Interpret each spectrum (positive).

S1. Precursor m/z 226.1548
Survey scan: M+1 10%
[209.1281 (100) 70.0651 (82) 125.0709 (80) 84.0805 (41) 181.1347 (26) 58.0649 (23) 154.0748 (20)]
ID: Ion C11H20N3O2+, likely [M+H]+ of C11H19N3O2; structure open. Likely class: Carboxylic acids and derivatives. Retention time: 16.9 min. Collision energy 50.
Candidates for C11H19N3O2 [M+H]+, with the chance of each: NCCCCC1NC(=O)C2CCCN2C1=O, p=0.30 | something else, p=0.70
Peaks: 58.0649 C3H8N+ (loss of C8H12N2O2) | 70.0651 C4H8N+ (loss of C7H12N2O2) | 84.0805 C5H10N+ (loss of C6H10N2O2) | 125.0709 C6H9N2O+ (loss of C5H11NO) | 209.1281 C11H17N2O2+ (loss of NH3)

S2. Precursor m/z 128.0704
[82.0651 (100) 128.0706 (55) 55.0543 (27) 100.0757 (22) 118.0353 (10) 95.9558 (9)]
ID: The ion is C6H10NO2+. Retention time: 16.9 min. Collision energy 50.
Candidates, with the chance of each: O=C(O)C1=NCCCC1 as [M+H]+, p=0.31 | Isoguvacine, O=C(O)C1=CCNCC1 as [M+H]+, p=0.07 | O=C(O)C1CCC(O)CN1 as [M+H-H2O]+, p=0.04 | 4-Methylene-proline, C=C1CNC(C(=O)O)C1 as [M+H]+, p=0.04 | something else, p=0.54
Peaks: 55.0543 C4H7+ (loss of C2H3NO2) | 82.0651 C5H8N+ (loss of CH2O2) | 100.0757 C5H10NO+ (loss of CO) | 128.0706 precursor

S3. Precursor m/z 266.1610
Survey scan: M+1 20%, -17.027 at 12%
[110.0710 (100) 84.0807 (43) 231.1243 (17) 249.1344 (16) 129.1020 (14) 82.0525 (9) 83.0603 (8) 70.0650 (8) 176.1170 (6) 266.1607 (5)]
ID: The ion is C12H20N5O2+. Likely class: Carboxylic acids and derivatives. Retention time: 16.9 min. Collision energy 50.
Peaks: 70.0650 C4H8N+ (loss of C8H12N4O2) | 83.0603 C4H7N2+ (loss of C8H13N3O2) | 84.0807 C5H10N+ (loss of C7H10N4O2) | 110.0710 C5H8N3+ (loss of C7H12N2O2) | 129.1020 C6H13N2O+ (loss of C6H7N3O) | 176.1170 C10H14N3+ (loss of C2H6N2O2) | 231.1243 C12H15N4O+ (loss of H2O + NH3) | 249.1344 C12H17N4O2+ (loss of NH3) | 266.1607 precursor

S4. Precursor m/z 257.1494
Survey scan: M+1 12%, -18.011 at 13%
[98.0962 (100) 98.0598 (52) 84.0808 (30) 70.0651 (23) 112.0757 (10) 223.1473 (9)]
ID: Ion C12H21N2O4+, likely [M+H]+ of C12H20N2O4; structure open. Likely class: Carboxylic acids and derivatives. Retention time: 17.0 min. Collision energy 50.
Candidates for C12H20N2O4 [M+H]+, with the chance of each: CCC(C)C(NC(=O)CN1CCCC1=O)C(=O)O, p=0.10 | CC(C)CC(NC(=O)C1CCCN1C=O)C(=O)O (in silico), p=0.06 | CCC(C)C(NC(=O)C1CCCN1C=O)C(=O)O (in silico), p=0.05 | CC(C)CC(NC(=O)CN1CCCC1=O)C(=O)O, p=0.03 | something else, p=0.76
Peaks: 70.0651 C4H8N+ (loss of C8H13NO4) | 84.0808 C5H10N+ (loss of C7H11NO4) | 98.0598 C5H8NO+ (loss of C7H13NO3) | 98.0962 C6H12N+ (loss of C6H9NO4) | 112.0757 C6H10NO+ (loss of C6H11NO3)

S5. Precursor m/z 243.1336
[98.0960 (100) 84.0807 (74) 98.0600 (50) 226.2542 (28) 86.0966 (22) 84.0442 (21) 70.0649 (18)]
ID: The ion is C11H19N2O4+. Retention time: 16.9 min. Collision energy 50.
Peaks: 70.0649 C4H8N+ (loss of C7H11NO4) | 84.0442 C4H6NO+ (loss of C7H13NO3) | 84.0807 C5H10N+ (loss of C6H9NO4) | 86.0966 C5H12N+ (loss of C6H7NO4) | 98.0600 C5H8NO+ (loss of C6H11NO3) | 98.0960 C6H12N+ (loss of C5H7NO4)

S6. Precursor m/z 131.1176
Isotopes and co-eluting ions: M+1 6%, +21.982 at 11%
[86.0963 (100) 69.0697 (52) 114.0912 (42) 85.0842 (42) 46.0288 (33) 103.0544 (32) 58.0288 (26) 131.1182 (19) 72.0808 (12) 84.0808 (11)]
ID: Ion C6H15N2O+, likely [M+H]+ of C6H14N2O; structure open. Likely class: Carboxylic acids and derivatives. Retention time: 16.9 min. Collision energy 50.
Candidates for C6H14N2O [M+H]+, with the chance of each: N-(5-aminopentyl)formamide, NCCCCCNC=O, p=0.45 | something else, p=0.55
Peaks: 46.0288 CH4NO+ (loss of C5H11N) | 58.0288 C2H4NO+ (loss of C4H11N) | 69.0697 C5H9+ (loss of CH6N2O) | 72.0808 C4H10N+ (loss of C2H5NO) | 84.0808 C5H10N+ (loss of CH5NO) | 86.0963 C5H12N+ (loss of CH3NO) | 114.0912 C6H12NO+ (loss of NH3) | 131.1182 precursor

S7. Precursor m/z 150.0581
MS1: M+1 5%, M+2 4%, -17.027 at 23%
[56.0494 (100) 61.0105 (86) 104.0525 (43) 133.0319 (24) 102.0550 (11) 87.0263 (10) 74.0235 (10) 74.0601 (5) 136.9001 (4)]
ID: [M+H]+, C5H11NO2S, CSCCC(N)C(=O)O, Methionine [level 2]. Class: Organic acids and derivatives / Carboxylic acids and derivatives. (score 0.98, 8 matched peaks). Retention time: 16.9 min. Collision energy 50.
Peaks: 56.0494 C3H6N+ (loss of C2H6O2S) | 61.0105 C2H5S+ (loss of C3H7NO2) | 74.0235 C2H4NO2+ (loss of C3H8S) | 74.0601 C3H8NO+ (loss of C2H4OS) | 87.0263 C4H7S+ (loss of CH5NO2) | 102.0550 C4H8NO2+ (loss of CH4S) | 104.0525 C4H10NS+ (loss of CH2O2) | 133.0319 C5H9O2S+ (loss of NH3)

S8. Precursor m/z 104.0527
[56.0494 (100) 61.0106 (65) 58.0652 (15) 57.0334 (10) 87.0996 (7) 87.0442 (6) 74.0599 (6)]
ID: The ion is C4H10NS+. May be an in-source fragment. Retention time: 16.9 min. Collision energy 50.
Peaks: 56.0494 C3H6N+ (loss of CH4S) | 58.0652 C3H8N+ (loss of CH2S) | 61.0106 C2H5S+ (loss of C2H5N)

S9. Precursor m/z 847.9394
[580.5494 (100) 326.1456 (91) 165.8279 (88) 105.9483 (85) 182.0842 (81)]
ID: Unknown. Retention time: 16.9 min. Collision energy 50.

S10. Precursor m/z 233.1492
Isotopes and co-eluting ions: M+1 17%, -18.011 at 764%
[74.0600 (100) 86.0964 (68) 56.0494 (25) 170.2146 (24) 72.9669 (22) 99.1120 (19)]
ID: Ion C10H21N2O4+, likely [M+H]+ of C10H20N2O4; structure open. Likely class: Carboxylic acids and derivatives. Retention time: 16.9 min. Collision energy 50.
Candidates for C10H20N2O4 [M+H]+, with the chance of each: Threonylleucine, CC(C)CC(NC(=O)C(N)C(C)O)C(=O)O, p=0.11 | Thr-Ile, CCC(C)C(NC(=O)C(N)C(C)O)C(=O)O, p=0.05 | something else, p=0.84
Peaks: 56.0494 C3H6N+ (loss of C7H15NO4) | 74.0600 C3H8NO+ (loss of C7H13NO3) | 86.0964 C5H12N+ (loss of C5H9NO4)

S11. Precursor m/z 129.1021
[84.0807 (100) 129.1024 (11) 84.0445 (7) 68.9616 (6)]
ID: The ion is C6H13N2O+. Likely class: Carboxylic acids and derivatives. May be an in-source fragment. Retention time: 16.9 min. Collision energy 50.
Peaks: 84.0445 C4H6NO+ (loss of C2H7N) | 84.0807 C5H10N+ (loss of CH3NO) | 129.1024 precursor

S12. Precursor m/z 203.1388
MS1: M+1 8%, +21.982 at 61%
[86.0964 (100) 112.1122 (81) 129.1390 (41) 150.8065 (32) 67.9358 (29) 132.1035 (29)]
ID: Ion C9H19N2O3+, likely [M+H]+ of C9H18N2O3; structure open. Retention time: 17.0 min. Collision energy 50.
Candidates for C9H18N2O3 [M+H]+, with the chance of each: Ala-Ile, CCC(C)C(NC(=O)C(C)N)C(=O)O, p=0.19 | Ala-Leu, CC(C)CC(NC(=O)C(C)N)C(=O)O, p=0.13 | something else, p=0.68
Peaks: 86.0964 C5H12N+ (loss of C4H7NO3) | 112.1122 C7H14N+ (loss of C2H5NO3) | 129.1390 C7H17N2+ (loss of C2H2O3)

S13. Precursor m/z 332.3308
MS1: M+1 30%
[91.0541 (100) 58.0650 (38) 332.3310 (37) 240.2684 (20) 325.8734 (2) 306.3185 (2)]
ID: Benzyl-dimethyl-tetradecylammonium, CCCCCCCCCCCCCC[N+](C)(C)Cc1ccccc1 or a close isomer (C23H42N, [M]+). Likely class: Benzene and substituted derivatives. Retention time: 17.0 min. Collision energy 50.
Candidates for C23H42N [M]+, with the chance of each: Benzyl-dimethyl-tetradecylammonium, CCCCCCCCCCCCCC[N+](C)(C)Cc1ccccc1, p=0.96 | something else, p=0.04
Peaks: 58.0650 C3H8N+ | 91.0541 C7H7+ | 240.2684 C16H34N+ (loss of C7H8) | 332.3310 precursor

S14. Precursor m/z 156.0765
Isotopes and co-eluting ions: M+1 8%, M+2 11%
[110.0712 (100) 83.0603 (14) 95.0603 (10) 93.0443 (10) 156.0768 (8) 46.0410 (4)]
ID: The ion is C6H10N3O2+. Likely class: Carboxylic acids and derivatives. May be an in-source fragment. Retention time: 16.9 min. Collision energy 50.
Peaks: 83.0603 C4H7N2+ (loss of C2H3NO2) | 93.0443 C5H5N2+ (loss of CH5NO2) | 95.0603 C5H7N2+ (loss of CH3NO2) | 110.0712 C5H8N3+ (loss of CH2O2) | 156.0768 precursor

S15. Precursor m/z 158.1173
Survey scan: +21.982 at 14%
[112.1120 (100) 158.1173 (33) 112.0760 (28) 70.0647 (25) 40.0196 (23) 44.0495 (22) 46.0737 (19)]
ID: Ion C8H16NO2+, likely [M+H]+ of C8H15NO2; structure open. Likely class: Carboxylic acids and derivatives. Retention time: 16.9 min. Collision energy 50.
Peaks: 44.0495 C2H6N+ (loss of C6H10O2) | 70.0647 C4H8N+ (loss of C4H8O2) | 112.0760 C6H10NO+ (loss of C2H6O) | 112.1120 C7H14N+ (loss of CH2O2) | 158.1173 precursor

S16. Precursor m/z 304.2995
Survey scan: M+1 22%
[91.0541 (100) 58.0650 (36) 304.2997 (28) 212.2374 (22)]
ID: Benzododecinium, CCCCCCCCCCCC[N+](C)(C)Cc1ccccc1 or a close isomer (C21H38N, [M]+). Likely class: Benzene and substituted derivatives. Retention time: 16.9 min. Collision energy 50.
Candidates for C21H38N [M]+, with the chance of each: Benzododecinium, CCCCCCCCCCCC[N+](C)(C)Cc1ccccc1, p=0.97 | something else, p=0.03
Peaks: 58.0650 C3H8N+ | 91.0541 C7H7+ | 212.2374 C14H30N+ (loss of C7H8) | 304.2997 precursor

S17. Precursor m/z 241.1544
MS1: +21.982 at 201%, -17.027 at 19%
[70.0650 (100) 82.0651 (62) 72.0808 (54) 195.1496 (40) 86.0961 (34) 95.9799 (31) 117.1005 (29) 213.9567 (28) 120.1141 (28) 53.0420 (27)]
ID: The ion is C12H21N2O3+. Likely class: Carboxylic acids and derivatives. Retention time: 16.9 min. Collision energy 50.
Peaks: 70.0650 C4H8N+ (loss of C8H13NO3) | 72.0808 C4H10N+ (loss of C8H11NO3) | 82.0651 C5H8N+ (loss of C7H13NO3) | 86.0961 C5H12N+ (loss of C7H9NO3) | 195.1496 C11H19N2O+ (loss of CH2O2)

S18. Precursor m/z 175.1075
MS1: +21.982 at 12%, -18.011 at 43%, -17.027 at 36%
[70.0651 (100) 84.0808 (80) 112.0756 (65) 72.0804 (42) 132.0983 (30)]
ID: The ion is C7H15N2O3+. Likely class: Carboxylic acids and derivatives. Retention time: 16.9 min. Collision energy 50.
Candidates for C7H14N2O3 [M+H]+, with the chance of each: N-epsilon-Formyl-L-lysine, NC(CCCCNC=O)C(=O)O, p=0.20 | something else, p=0.80
Peaks: 70.0651 C4H8N+ (loss of C3H7NO3) | 72.0804 C4H10N+ (loss of C3H5NO3) | 84.0808 C5H10N+ (loss of C2H5NO3) | 112.0756 C6H10NO+ (loss of CH5NO2)

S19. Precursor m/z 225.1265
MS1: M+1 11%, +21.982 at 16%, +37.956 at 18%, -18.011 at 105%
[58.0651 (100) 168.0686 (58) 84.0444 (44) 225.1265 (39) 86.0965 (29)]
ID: The ion is C8H21N2O3S+. Retention time: 16.9 min. Collision energy 50.
Candidates for C8H21N2O3S [M]+, with the chance of each: 3-aminopropyl-dimethyl-(3-sulfopropyl)azanium, C[N+](C)(CCCN)CCCS(=O)(=O)O, p=0.30 | something else, p=0.70
Peaks: 58.0651 C3H8N+ (loss of C5H13NO3S) | 84.0444 C4H6NO+ (loss of C4H15NO2S) | 86.0965 C5H12N+ (loss of C3H9NO3S) | 168.0686 C5H14NO3S+ (loss of C3H7N) | 225.1265 precursor

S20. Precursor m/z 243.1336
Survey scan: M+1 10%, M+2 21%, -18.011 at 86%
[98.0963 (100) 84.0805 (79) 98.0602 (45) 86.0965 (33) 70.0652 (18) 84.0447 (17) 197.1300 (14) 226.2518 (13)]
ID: The ion is C11H19N2O4+. Retention time: 16.9 min. Collision energy 50.
Peaks: 70.0652 C4H8N+ (loss of C7H11NO4) | 84.0447 C4H6NO+ (loss of C7H13NO3) | 84.0805 C5H10N+ (loss of C6H9NO4) | 86.0965 C5H12N+ (loss of C6H7NO4) | 98.0602 C5H8NO+ (loss of C6H11NO3) | 98.0963 C6H12N+ (loss of C5H7NO4)

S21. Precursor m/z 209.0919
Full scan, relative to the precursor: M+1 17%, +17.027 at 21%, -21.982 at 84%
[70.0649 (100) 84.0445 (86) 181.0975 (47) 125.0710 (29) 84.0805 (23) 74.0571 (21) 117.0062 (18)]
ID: The ion is C10H13N2O3+. Likely class: Carboxylic acids and derivatives. Retention time: 16.9 min. Collision energy 50.
Candidates, with the chance of each: 1,7-diazatricyclo[7.3.0.03,7]dodecane-2,6,8-trione, O=C1C2CCC(=O)N2C(=O)C2CCCN12 as [M+H]+, p=0.21 | Cyclo(Pro-Glu), O=C(O)CCC1NC(=O)C2CCCN2C1=O as [M+H-H2O]+, p=0.10 | PyroGlu-Pro, O=C1CCC(C(=O)N2CCCC2C(=O)O)N1 as [M+H-H2O]+, p=0.06 | something else, p=0.63
Peaks: 70.0649 C4H8N+ (loss of C6H5NO3) | 84.0445 C4H6NO+ (loss of C6H7NO2) | 84.0805 C5H10N+ (loss of C5H3NO3) | 125.0710 C6H9N2O+ (loss of C4H4O2) | 181.0975 C9H13N2O2+ (loss of CO)

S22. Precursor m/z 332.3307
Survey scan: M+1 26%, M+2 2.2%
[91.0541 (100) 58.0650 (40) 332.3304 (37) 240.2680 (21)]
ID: Benzyl-dimethyl-tetradecylammonium, CCCCCCCCCCCCCC[N+](C)(C)Cc1ccccc1 or a close isomer (C23H42N, [M]+). Likely class: Benzene and substituted derivatives. Retention time: 16.9 min. Collision energy 50.
Candidates for C23H42N [M]+, with the chance of each: Benzyl-dimethyl-tetradecylammonium, CCCCCCCCCCCCCC[N+](C)(C)Cc1ccccc1, p=0.97 | something else, p=0.03
Peaks: 58.0650 C3H8N+ | 91.0541 C7H7+ | 240.2680 C16H34N+ (loss of C7H8) | 332.3304 precursor

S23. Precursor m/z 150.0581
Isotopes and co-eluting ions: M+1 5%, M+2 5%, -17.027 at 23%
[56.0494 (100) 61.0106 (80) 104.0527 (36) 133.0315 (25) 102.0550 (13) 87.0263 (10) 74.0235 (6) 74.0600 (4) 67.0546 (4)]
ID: Methionine, C5H11NO2S, [M+H]+, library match (level 2). SMILES C(CC(N)C(=O)O)SC. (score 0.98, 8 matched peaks). Retention time: 17.0 min. Collision energy 50.
Peaks: 56.0494 C3H6N+ (loss of C2H6O2S) | 61.0106 C2H5S+ (loss of C3H7NO2) | 74.0235 C2H4NO2+ (loss of C3H8S) | 74.0600 C3H8NO+ (loss of C2H4OS) | 87.0263 C4H7S+ (loss of CH5NO2) | 102.0550 C4H8NO2+ (loss of CH4S) | 104.0527 C4H10NS+ (loss of CH2O2) | 133.0315 C5H9O2S+ (loss of NH3)

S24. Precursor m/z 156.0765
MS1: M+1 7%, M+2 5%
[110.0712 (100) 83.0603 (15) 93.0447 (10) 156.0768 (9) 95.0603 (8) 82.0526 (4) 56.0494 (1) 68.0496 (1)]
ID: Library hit: histidine; C6H9N3O2; [M+H]+; NC(Cc1cnc[nH]1)C(=O)O. (Carboxylic acids and derivatives). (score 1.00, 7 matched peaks). Retention time: 17.0 min. Collision energy 50.
Peaks: 56.0494 C3H6N+ (loss of C3H4N2O2) | 68.0496 C4H6N+ (loss of C2H4N2O2) | 83.0603 C4H7N2+ (*Cc1cnc[nH]1) | 93.0447 C5H5N2+ (loss of CH5NO2) | 95.0603 C5H7N2+ (loss of CH3NO2) | 110.0712 C5H8N3+ histidine immonium | 156.0768 precursor

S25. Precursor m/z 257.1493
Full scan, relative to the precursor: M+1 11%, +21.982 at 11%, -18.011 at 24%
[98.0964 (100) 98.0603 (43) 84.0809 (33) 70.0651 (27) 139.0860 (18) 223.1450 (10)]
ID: Ion C12H21N2O4+, likely [M+H]+ of C12H20N2O4; structure open. Likely class: Carboxylic acids and derivatives. Retention time: 16.9 min. Collision energy 50.
Candidates for C12H20N2O4 [M+H]+, with the chance of each: CCC(C)C(NC(=O)CN1CCCC1=O)C(=O)O, p=0.10 | CC(C)CC(NC(=O)C1CCCN1C=O)C(=O)O (in silico), p=0.06 | CCC(C)C(NC(=O)C1CCCN1C=O)C(=O)O (in silico), p=0.05 | CC(C)CC(NC(=O)CN1CCCC1=O)C(=O)O, p=0.03 | something else, p=0.76
Peaks: 70.0651 C4H8N+ (loss of C8H13NO4) | 84.0809 C5H10N+ (loss of C7H11NO4) | 98.0603 C5H8NO+ (loss of C7H13NO3) | 98.0964 C6H12N+ (loss of C6H9NO4) | 139.0860 C7H11N2O+ (loss of C5H10O3)

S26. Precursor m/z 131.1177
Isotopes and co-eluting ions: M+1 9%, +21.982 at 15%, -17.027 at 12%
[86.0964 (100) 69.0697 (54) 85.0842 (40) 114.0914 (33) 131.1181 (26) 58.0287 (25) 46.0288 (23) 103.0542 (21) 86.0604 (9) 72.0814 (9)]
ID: Ion C6H15N2O+, likely [M+H]+ of C6H14N2O; structure open. Likely class: Carboxylic acids and derivatives. Retention time: 17.0 min. Collision energy 50.
Candidates for C6H14N2O [M+H]+, with the chance of each: N-(5-aminopentyl)formamide, NCCCCCNC=O, p=0.45 | something else, p=0.55
Peaks: 46.0288 CH4NO+ (loss of C5H11N) | 58.0287 C2H4NO+ (loss of C4H11N) | 69.0697 C5H9+ (loss of CH6N2O) | 72.0814 C4H10N+ (loss of C2H5NO) | 86.0604 C4H8NO+ (loss of C2H7N) | 86.0964 C5H12N+ (loss of CH3NO) | 114.0914 C6H12NO+ (loss of NH3) | 131.1181 precursor

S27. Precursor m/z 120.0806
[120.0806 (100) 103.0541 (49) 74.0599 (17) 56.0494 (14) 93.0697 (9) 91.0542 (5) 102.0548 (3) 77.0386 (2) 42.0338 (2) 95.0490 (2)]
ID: The ion is C8H10N+. May be an in-source fragment. Retention time: 16.9 min. Collision energy 50.
Peaks: 56.0494 C3H6N+ (loss of C5H4) | 77.0386 C6H5+ (loss of C2H5N) | 91.0542 C7H7+ (loss of CH3N) | 93.0697 C7H9+ (loss of HCN) | 103.0541 C8H7+ (loss of NH3) | 120.0806 precursor

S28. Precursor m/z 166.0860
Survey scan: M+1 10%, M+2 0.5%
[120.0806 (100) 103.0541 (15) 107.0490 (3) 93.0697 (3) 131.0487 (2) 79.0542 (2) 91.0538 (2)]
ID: Neutral formula C9H11NO2 ([M+H]+); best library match Phenylalanine, SMILES NC(Cc1ccccc1)C(=O)O. Compound class: Organic acids and derivatives > Carboxylic acids and derivatives. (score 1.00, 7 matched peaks). Retention time: 16.9 min. Collision energy 50.
Peaks: 79.0542 C6H7+ (loss of C3H5NO2) | 91.0538 C7H7+ (loss of C2H5NO2) | 93.0697 C7H9+ (loss of C2H3NO2) | 103.0541 C8H7+ (loss of CH5NO2) | 107.0490 C7H7O+ (loss of C2H5NO) | 120.0806 C8H10N+ (loss of CH2O2) | 131.0487 C9H7O+ (loss of H2O + NH3)

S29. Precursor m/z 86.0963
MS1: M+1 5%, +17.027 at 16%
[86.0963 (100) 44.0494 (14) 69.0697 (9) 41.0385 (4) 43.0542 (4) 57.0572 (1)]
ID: The ion is C5H12N+. May be an in-source fragment. Retention time: 16.9 min. Collision energy 50.
Peaks: 41.0385 C3H5+ (loss of C2H7N) | 43.0542 C3H7+ (loss of C2H5N) | 44.0494 C2H6N+ (loss of C3H6) | 69.0697 C5H9+ (loss of NH3) | 86.0963 precursor

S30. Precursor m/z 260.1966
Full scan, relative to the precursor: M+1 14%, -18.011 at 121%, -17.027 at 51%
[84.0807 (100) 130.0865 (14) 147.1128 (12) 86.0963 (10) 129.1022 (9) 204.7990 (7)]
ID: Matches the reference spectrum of H-Lys-Leu-OH. Formula C12H25N3O3, ion [M+H]+, structure C(=O)(O)C(CC(C)C)NC(=O)C(N)CCCCN. Stereochemistry is not determined. (Organic acids and derivatives > Carboxylic acids and derivatives). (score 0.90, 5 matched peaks). Retention time: 16.9 min. Collision energy 50.
Peaks: 84.0807 C5H10N+ (loss of C7H16N2O3) | 86.0963 C5H12N+ (loss of C7H14N2O3) | 129.1022 C6H13N2O+ (loss of C6H13NO2) | 130.0865 C6H12NO2+ (loss of C6H14N2O) | 147.1128 C6H15N2O2+ (loss of C6H11NO)

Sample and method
Organism or sample type: Escherichia coli
MS platform: Thermo Orbitrap Exploris 240
Strain: clinical isolate
Time: 4 h
Material: culture supernatant
Treatment: untreated growth control
Project: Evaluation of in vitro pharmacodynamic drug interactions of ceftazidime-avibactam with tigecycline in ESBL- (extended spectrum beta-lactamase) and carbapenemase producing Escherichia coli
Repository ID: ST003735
